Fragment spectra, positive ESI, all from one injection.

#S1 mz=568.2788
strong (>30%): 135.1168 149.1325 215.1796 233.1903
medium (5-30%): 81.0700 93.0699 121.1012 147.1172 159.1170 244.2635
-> Composition C25H46NO11S+; not identified further. Class: Glycerolipids. Elutes at 9.2 min.
Assigned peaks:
  81.0700 C6H9+
  93.0699 C7H9+
  121.1012 C9H13+
  135.1168 C10H15+
  147.1172 C11H15+
  149.1325 C11H17+
  159.1170 C12H15+
  215.1796 C16H23+
  233.1903 C16H25O+
  244.2635 C15H34NO+

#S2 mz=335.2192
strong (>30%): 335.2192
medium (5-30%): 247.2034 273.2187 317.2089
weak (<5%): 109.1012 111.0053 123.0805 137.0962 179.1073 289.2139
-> C18H32NaO4+; most likely C18H32O4 as [M+Na]+. No structure assigned. Elutes at 9.6 min.
Assigned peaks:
  109.1012 C8H13+
  111.0053 C3H4NaO3+
  123.0805 C8H11O+
  137.0962 C9H13O+ loss of C9H19NaO3
  179.1073 C11H15O2+ loss of C7H17NaO2
  247.2034 C15H28NaO+ loss of C3H4O3
  273.2187 C17H30NaO+ loss of CH2O3
  289.2139 C17H30NaO2+ loss of CH2O2
  317.2089 C18H30NaO3+ loss of H2O
  335.2192 precursor

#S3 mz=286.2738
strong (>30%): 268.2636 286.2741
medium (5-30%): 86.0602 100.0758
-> C17H36NO2+; most likely C17H35NO2 as [M+H]+. No structure assigned. Elutes at 9.5 min.
Assigned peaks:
  86.0602 C4H8NO+
  100.0758 C5H10NO+ loss of C12H26O
  268.2636 C17H34NO+ loss of H2O
  286.2741 precursor

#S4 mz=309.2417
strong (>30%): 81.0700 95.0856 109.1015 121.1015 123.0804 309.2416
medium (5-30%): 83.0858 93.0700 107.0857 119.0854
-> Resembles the [M+H]+ spectrum of FA 20:3 (m/z 307.2632); the precursor differs by +O -CH2. Likely C19H32O3, observed as [M+H]+. The scaffold is a hypothesis. Elutes at 9.4 min.
Assigned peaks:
  81.0700 C6H9+
  83.0858 C6H11+
  93.0700 C7H9+
  95.0856 C7H11+
  107.0857 C8H11+
  109.1015 C8H13+
  119.0854 C9H11+ loss of C10H22O3
  121.1015 C9H13+ loss of C10H20O3
  123.0804 C8H11O+ loss of C11H22O2
  309.2416 precursor

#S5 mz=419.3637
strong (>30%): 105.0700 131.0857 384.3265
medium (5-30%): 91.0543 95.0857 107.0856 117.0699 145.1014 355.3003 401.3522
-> C26H47N2O2+; most likely C26H46N2O2 as [M+H]+. No structure assigned. Elutes at 9.5 min.
Assigned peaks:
  91.0543 C7H7+
  95.0857 C7H11+
  105.0700 C8H9+
  107.0856 C8H11+
  117.0699 C9H9+
  131.0857 C10H11+
  145.1014 C11H13+
  355.3003 C25H39O+ loss of CH8N2O
  384.3265 C26H42NO+ loss of H2O + NH3
  401.3522 C26H45N2O+ loss of H2O

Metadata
Sample origin: Pseudo-nitzschia galaxiae
Instrument: Q-Exactive
Preparation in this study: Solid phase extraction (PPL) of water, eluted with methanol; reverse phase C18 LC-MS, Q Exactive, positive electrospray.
Run details: extract: filtered (DOM); material: culture dissolved organic matter
Title: Pseudonitzschia Metabolomes
Keywords: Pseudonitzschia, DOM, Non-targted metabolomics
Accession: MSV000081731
